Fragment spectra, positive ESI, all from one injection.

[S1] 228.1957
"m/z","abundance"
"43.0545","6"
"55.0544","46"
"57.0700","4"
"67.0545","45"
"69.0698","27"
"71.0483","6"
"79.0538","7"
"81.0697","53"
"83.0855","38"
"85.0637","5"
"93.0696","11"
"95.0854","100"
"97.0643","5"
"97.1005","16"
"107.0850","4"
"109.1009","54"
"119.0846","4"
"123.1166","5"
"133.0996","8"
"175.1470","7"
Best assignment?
Composition C13H26NO2+; not identified further. Likely class: Fatty Acyls. Estimated probability 1.00. Observed at 19.9 min.
Peak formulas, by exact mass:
  43.0545: C3H7+
  55.0544: C4H7+
  57.0700: C4H9+
  67.0545: C5H7+
  69.0698: C5H9+
  71.0483: C4H7O+
  79.0538: C6H7+
  81.0697: C6H9+
  83.0855: C6H11+
  85.0637: C5H9O+
  93.0696: C7H9+
  95.0854: C7H11+
  97.0643: C6H9O+
  97.1005: C7H13+
  107.0850: C8H11+
  109.1009: C8H13+
  119.0846: C9H11+
  123.1166: C9H15+
  175.1470: C13H19+

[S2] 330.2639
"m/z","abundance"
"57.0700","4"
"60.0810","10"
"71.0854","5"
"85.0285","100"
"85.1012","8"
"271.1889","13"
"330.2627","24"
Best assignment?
Level 3: CAR 11:0 | C18H35NO4 | [M+H]+. Observed at 20.2 min.
Peak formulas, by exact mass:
  57.0700: C4H9+
  60.0810: C3H10N+
  71.0854: C5H11+
  85.0285: C4H5O2+
  85.1012: C6H13+
  271.1889: C15H27O4+
  330.2627: C18H36NO4+ precursor

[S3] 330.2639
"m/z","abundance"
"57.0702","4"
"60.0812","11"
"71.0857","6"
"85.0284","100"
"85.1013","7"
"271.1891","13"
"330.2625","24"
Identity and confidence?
Fragments are those of a acylcarnitine. Mass fits CAR 11:0, C18H35NO4, as [M+H]+. Branching and the place of the chain on the backbone are not determined. Observed at 20.2 min.
Peak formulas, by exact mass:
  57.0702: C4H9+
  60.0812: C3H10N+
  71.0857: C5H11+
  85.0284: C4H5O2+
  85.1013: C6H13+
  271.1891: C15H27O4+
  330.2625: C18H36NO4+ precursor

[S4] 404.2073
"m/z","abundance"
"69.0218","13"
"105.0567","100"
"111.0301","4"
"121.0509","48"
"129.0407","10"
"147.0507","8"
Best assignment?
Unassigned. Observed at 20.3 min.

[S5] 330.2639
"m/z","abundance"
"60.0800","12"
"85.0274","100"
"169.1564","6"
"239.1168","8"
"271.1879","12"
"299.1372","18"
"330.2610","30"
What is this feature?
Level 3: CAR 11:0 | C18H35NO4 | [M+H]+. Observed at 20.3 min.
Peak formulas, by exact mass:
  60.0800: C3H10N+
  85.0274: C4H5O2+
  330.2610: C18H36NO4+ precursor

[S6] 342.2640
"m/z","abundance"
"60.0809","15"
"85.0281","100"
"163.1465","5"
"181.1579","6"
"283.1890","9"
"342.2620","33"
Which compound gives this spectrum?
acylcarnitine; CAR 12:1; C19H35NO4; [M+H]+. Observed at 20.4 min.
Peak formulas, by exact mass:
  60.0809: C3H10N+
  85.0281: C4H5O2+
  181.1579: C12H21O+
  283.1890: C16H27O4+
  342.2620: C19H36NO4+ precursor

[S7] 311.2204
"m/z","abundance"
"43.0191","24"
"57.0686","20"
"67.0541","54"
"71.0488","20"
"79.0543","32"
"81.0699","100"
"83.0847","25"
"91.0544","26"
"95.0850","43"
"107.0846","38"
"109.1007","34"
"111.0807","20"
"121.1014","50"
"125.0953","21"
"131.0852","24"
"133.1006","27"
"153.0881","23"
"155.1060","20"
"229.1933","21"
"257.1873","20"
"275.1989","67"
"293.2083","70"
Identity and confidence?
Composition C18H31O4+; not identified further. Estimated probability 1.00. Observed at 20.5 min.
Peak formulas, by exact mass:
  67.0541: C5H7+
  71.0488: C4H7O+
  79.0543: C6H7+
  81.0699: C6H9+
  83.0847: C6H11+
  91.0544: C7H7+
  95.0850: C7H11+
  107.0846: C8H11+
  109.1007: C8H13+
  111.0807: C7H11O+
  121.1014: C9H13+
  125.0953: C8H13O+
  131.0852: C10H11+
  133.1006: C10H13+
  155.1060: C9H15O2+
  229.1933: C17H25+
  275.1989: C18H27O2+

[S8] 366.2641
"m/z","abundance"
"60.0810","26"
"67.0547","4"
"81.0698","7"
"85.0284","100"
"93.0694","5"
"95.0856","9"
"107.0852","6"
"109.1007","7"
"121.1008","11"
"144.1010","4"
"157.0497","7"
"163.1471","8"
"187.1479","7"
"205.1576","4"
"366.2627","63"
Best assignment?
CAR 14:3, C21H35NO4, [M+H]+; acylcarnitine by its class-specific fragments. Observed at 20.6 min.
Peak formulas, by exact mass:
  60.0810: C3H10N+
  67.0547: C5H7+
  81.0698: C6H9+
  85.0284: C4H5O2+
  93.0694: C7H9+
  95.0856: C7H11+
  107.0852: C8H11+
  109.1007: C8H13+
  121.1008: C9H13+
  144.1010: C7H14NO2+
  157.0497: C7H9O4+
  163.1471: C12H19+
  187.1479: C14H19+
  205.1576: C14H21O+
  366.2627: C21H36NO4+ precursor

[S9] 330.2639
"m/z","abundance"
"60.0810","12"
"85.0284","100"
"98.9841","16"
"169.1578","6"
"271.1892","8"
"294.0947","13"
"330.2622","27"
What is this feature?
CAR 11:0, C18H35NO4, [M+H]+; acylcarnitine by its class-specific fragments. Observed at 20.7 min.
Peak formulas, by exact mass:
  60.0810: C3H10N+
  85.0284: C4H5O2+
  169.1578: C11H21O+
  271.1892: C15H27O4+
  330.2622: C18H36NO4+ precursor

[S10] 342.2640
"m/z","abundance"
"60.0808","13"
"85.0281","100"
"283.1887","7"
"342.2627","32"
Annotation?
Level 3: CAR 12:1 | C19H35NO4 | [M+H]+. Observed at 21.1 min.
Peak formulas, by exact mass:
  60.0808: C3H10N+
  85.0281: C4H5O2+
  283.1887: C16H27O4+
  342.2627: C19H36NO4+ precursor

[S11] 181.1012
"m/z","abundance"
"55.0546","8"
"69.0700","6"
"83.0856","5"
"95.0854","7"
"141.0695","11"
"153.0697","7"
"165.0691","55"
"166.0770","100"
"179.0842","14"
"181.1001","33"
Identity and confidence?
Composition C14H13+; not identified further. Estimated probability 1.00. Observed at 21.1 min.
Peak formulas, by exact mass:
  55.0546: C4H7+
  141.0695: C11H9+
  153.0697: C12H9+
  165.0691: C13H9+
  166.0770: C13H10+•
  181.1001: C14H13+ precursor

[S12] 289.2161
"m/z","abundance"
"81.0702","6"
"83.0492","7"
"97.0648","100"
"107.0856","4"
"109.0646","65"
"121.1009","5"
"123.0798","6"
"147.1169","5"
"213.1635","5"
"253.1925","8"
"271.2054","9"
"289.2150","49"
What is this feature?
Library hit: Testosterone; C19H28O2; [M+H]+; CC12CCC(=O)C=C1CCC1C2CCC2(C)C(O)CCC12. (Steroids and steroid derivatives). Observed at 21.2 min.
Peak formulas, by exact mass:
  81.0702: C6H9+
  83.0492: C5H7O+
  97.0648: C6H9O+
  107.0856: C8H11+
  109.0646: C7H9O+
  121.1009: C9H13+
  123.0798: C8H11O+
  147.1169: C11H15+
  213.1635: C16H21+
  271.2054: C19H27O+
  289.2150: C19H29O2+ precursor

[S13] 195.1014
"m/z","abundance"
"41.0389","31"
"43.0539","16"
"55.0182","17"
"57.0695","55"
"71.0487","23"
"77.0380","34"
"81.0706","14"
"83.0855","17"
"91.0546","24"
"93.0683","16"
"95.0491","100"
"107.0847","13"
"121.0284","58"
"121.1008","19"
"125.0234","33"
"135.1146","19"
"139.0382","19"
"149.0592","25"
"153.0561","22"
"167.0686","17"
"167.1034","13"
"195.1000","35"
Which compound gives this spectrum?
C11H15O3+; most likely C11H14O3 as [M+H]+. No structure assigned. Likely class: Benzene and substituted derivatives. Estimated probability 0.96. Observed at 21.3 min.
Peak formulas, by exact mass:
  41.0389: C3H5+
  43.0539: C3H7+
  55.0182: C3H3O+
  57.0695: C4H9+
  71.0487: C4H7O+
  77.0380: C6H5+
  81.0706: C6H9+
  83.0855: C6H11+
  91.0546: C7H7+
  95.0491: C6H7O+
  107.0847: C8H11+
  121.0284: C7H5O2+
  121.1008: C9H13+
  125.0234: C6H5O3+
  139.0382: C7H7O3+
  149.0592: C9H9O2+
  195.1000: C11H15O3+ precursor
Structure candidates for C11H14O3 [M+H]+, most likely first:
  Isobutyl 4-hydroxybenzoate, CC(C)COC(=O)c1ccc(O)cc1, p=0.20
  4-Butoxybenzoic acid, CCCCOc1ccc(C(=O)O)cc1, p=0.07
  Butyl paraben, CCCCOC(=O)c1ccc(O)cc1, p=0.04
  something else, p=0.69

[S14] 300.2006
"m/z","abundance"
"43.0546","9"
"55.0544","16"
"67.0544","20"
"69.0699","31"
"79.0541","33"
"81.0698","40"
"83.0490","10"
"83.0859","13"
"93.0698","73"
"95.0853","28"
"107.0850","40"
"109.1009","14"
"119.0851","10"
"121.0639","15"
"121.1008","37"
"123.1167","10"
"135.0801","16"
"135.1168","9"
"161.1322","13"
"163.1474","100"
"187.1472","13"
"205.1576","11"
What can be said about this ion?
Composition C16H30NO2S+; not identified further. Estimated probability 0.93. Observed at 21.3 min.
Peak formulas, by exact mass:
  43.0546: C3H7+
  55.0544: C4H7+
  67.0544: C5H7+
  69.0699: C5H9+
  79.0541: C6H7+
  81.0698: C6H9+
  83.0490: C5H7O+
  83.0859: C6H11+
  93.0698: C7H9+
  95.0853: C7H11+
  107.0850: C8H11+
  109.1009: C8H13+
  119.0851: C9H11+
  121.0639: C8H9O+
  121.1008: C9H13+
  123.1167: C9H15+
  135.0801: C9H11O+
  135.1168: C10H15+
  161.1322: C12H17+
  163.1474: C12H19+
  187.1472: C14H19+
  205.1576: C14H21O+

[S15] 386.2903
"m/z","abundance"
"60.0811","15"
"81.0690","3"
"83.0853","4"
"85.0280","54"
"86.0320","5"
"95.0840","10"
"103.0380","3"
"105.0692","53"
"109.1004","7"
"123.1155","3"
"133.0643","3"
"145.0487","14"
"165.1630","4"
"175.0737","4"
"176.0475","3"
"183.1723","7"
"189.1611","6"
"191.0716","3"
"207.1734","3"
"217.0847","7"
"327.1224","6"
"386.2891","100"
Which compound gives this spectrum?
Lipid: CAR 14:1;O (C21H39NO5, [M+H]+). Observed at 21.4 min.
Peak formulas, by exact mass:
  60.0811: C3H10N+
  81.0690: C6H9+
  83.0853: C6H11+
  85.0280: C4H5O2+
  103.0380: C4H7O3+
  105.0692: C8H9+
  109.1004: C8H13+
  133.0643: C9H9O+
  145.0487: C6H9O4+
  165.1630: C12H21+
  207.1734: C14H23O+
  386.2891: C21H40NO5+ precursor

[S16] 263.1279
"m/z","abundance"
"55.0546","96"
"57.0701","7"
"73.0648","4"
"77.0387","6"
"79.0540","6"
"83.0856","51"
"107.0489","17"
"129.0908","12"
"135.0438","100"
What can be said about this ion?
Composition C15H19O4+; not identified further. Estimated probability 1.00. Observed at 21.5 min.
Peak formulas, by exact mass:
  55.0546: C4H7+
  57.0701: C4H9+
  73.0648: C4H9O+
  77.0387: C6H5+
  79.0540: C6H7+
  83.0856: C6H11+
  107.0489: C7H7O+
  129.0908: C7H13O2+
  135.0438: C8H7O2+

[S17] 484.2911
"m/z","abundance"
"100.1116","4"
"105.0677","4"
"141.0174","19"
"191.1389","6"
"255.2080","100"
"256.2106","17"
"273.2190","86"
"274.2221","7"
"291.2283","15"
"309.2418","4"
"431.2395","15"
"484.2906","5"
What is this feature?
No annotation. Observed at 21.7 min.

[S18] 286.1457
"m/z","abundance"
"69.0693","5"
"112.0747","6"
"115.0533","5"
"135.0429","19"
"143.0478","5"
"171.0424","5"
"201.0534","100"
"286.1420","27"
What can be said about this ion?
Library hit: Piperine; C17H19NO3; [M+H]+; O=C(C=CC=Cc1ccc2c(c1)OCO2)N1CCCCC1. Compound class: Alkaloids and derivatives. Observed at 21.7 min.
Peak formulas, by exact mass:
  69.0693: C5H9+
  112.0747: C6H10NO+ (*C(=O)N1CCCCC1)
  115.0533: C9H7+
  135.0429: C8H7O2+
  143.0478: C10H7O+
  201.0534: C12H9O3+ (*C(=O)C=CC=Cc1ccc2c(c1)OCO2)
  286.1420: C17H20NO3+ precursor

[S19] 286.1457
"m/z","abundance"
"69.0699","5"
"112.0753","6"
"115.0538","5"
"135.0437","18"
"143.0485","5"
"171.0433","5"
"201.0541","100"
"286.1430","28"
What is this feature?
Piperine, C17H19NO3, [M+H]+, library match (level 2). SMILES O=C(C=CC=Cc1ccc2c(c1)OCO2)N1CCCCC1. Observed at 21.7 min.
Peak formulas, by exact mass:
  69.0699: C5H9+
  112.0753: C6H10NO+ (*C(=O)N1CCCCC1)
  115.0538: C9H7+
  135.0437: C8H7O2+
  143.0485: C10H7O+
  171.0433: C11H7O2+
  201.0541: C12H9O3+ (*C(=O)C=CC=Cc1ccc2c(c1)OCO2)
  286.1430: C17H20NO3+ precursor

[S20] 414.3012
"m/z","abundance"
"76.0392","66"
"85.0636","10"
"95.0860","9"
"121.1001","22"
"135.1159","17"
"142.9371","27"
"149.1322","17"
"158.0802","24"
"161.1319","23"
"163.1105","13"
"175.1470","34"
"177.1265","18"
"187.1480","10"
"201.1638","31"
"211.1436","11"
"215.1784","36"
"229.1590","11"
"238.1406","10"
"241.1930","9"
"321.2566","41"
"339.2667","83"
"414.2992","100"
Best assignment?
Composition C26H40NO3+; not identified further. Estimated probability 1.00. Observed at 21.8 min.
Peak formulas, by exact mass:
  76.0392: C2H6NO2+
  85.0636: C5H9O+
  95.0860: C7H11+
  121.1001: C9H13+
  135.1159: C10H15+
  149.1322: C11H17+
  158.0802: C7H12NO3+
  161.1319: C12H17+
  163.1105: C11H15O+
  175.1470: C13H19+
  177.1265: C12H17O+
  187.1480: C14H19+
  201.1638: C15H21+
  215.1784: C16H23+
  229.1590: C16H21O+
  321.2566: C24H33+
  339.2667: C24H35O+
  414.2992: C26H40NO3+ precursor

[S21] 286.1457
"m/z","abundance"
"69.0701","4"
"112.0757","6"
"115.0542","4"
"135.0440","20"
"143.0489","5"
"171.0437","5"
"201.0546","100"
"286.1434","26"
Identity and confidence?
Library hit: Piperine; C17H19NO3; [M+H]+; O=C(C=CC=Cc1ccc2c(c1)OCO2)N1CCCCC1. Observed at 21.8 min.
Peak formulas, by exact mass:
  69.0701: C5H9+
  112.0757: C6H10NO+ (*C(=O)N1CCCCC1)
  115.0542: C9H7+
  135.0440: C8H7O2+
  143.0489: C10H7O+
  171.0437: C11H7O2+
  201.0546: C12H9O3+ (*C(=O)C=CC=Cc1ccc2c(c1)OCO2)
  286.1434: C17H20NO3+ precursor

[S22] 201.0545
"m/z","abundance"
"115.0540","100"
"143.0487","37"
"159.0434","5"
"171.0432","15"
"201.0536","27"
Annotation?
Composition C12H9O3+; not identified further. Likely class: Benzodioxoles. Estimated probability 1.00. Observed at 21.9 min.
Peak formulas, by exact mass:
  115.0540: C9H7+
  143.0487: C10H7O+
  159.0434: C10H7O2+
  171.0432: C11H7O2+
  201.0536: C12H9O3+ precursor

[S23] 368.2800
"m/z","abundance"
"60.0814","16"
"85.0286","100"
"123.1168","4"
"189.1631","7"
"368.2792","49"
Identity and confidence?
Level 3: CAR 14:2 | C21H37NO4 | [M+H]+. Observed at 21.9 min.
Peak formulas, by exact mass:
  60.0814: C3H10N+
  85.0286: C4H5O2+
  123.1168: C9H15+
  189.1631: C14H21+
  368.2792: C21H38NO4+ precursor

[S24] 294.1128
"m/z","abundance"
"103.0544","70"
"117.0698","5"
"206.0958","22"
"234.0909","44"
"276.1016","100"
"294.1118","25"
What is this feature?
C18H15NO3, seen as [M+H]+. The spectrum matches oxaprozin, O=C(O)CCc1nc(-c2ccccc2)c(-c2ccccc2)o1 (MSI level 2). Belongs to Azoles. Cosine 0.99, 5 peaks. Observed at 22.0 min.
Peak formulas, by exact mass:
  103.0544: C8H7+
  117.0698: C9H9+
  206.0958: C15H12N+
  234.0909: C16H12NO+ (*Cc1nc(-c2ccccc2)c(-c2ccccc2)o1)
  276.1016: C18H14NO2+
  294.1118: C18H16NO3+ precursor

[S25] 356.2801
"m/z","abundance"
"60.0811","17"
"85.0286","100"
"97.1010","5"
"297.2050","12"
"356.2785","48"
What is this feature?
CAR 13:1, C20H37NO4, [M+H]+; acylcarnitine by its class-specific fragments. Observed at 22.0 min.
Peak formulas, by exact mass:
  60.0811: C3H10N+
  85.0286: C4H5O2+
  97.1010: C7H13+
  297.2050: C17H29O4+
  356.2785: C20H38NO4+ precursor

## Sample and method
Source: Homo sapiens
Acquired on: 6545 Q-TOF LC/MS
Dataset: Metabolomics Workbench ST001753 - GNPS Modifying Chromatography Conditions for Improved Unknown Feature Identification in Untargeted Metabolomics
Tags: GNPS
